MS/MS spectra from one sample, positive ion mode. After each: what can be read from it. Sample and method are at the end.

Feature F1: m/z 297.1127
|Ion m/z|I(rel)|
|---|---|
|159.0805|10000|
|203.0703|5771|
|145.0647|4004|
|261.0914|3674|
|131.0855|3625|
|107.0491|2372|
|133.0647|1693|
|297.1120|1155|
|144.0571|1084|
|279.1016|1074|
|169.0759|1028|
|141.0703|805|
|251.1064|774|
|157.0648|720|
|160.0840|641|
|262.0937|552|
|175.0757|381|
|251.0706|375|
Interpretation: Ion formula C18H17O4+; adduct and structure open. Retention time: 3.1 min.
Peaks: m/z 107.0491 C7H7O+; m/z 131.0855 C10H11+; m/z 133.0647 C9H9O+; m/z 141.0703 C11H9+; m/z 144.0571 C10H8O+•; m/z 145.0647 C10H9O+; m/z 157.0648 C11H9O+; m/z 159.0805 C11H11O+; m/z 203.0703 C12H11O3+; m/z 251.1064 C17H15O2+; m/z 261.0914 C18H13O2+; m/z 279.1016 C18H15O3+; m/z 297.1120 precursor

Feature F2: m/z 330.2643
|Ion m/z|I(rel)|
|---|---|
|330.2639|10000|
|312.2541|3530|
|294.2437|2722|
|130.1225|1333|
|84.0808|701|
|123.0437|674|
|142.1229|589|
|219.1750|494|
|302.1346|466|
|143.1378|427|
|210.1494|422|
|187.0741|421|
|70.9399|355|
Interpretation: Ion formula C18H36NO4+; adduct and structure open. Retention time: 3.1 min.
Peaks: m/z 84.0808 C5H10N+; m/z 123.0437 C7H7O2+; m/z 130.1225 C7H16NO+; m/z 142.1229 C8H16NO+; m/z 219.1750 C15H23O+; m/z 294.2437 C18H32NO2+; m/z 312.2541 C18H34NO3+; m/z 330.2639 precursor

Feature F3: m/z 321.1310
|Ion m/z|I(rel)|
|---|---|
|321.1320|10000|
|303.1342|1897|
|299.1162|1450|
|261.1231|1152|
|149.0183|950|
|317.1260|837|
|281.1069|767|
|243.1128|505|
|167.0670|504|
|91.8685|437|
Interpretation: Not annotated. Retention time: 3.1 min.

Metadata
Instrument: Q Exactive
Sample: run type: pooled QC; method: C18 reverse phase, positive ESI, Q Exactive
Study: SD Zoo - Rhino fecal samples 2019
Repository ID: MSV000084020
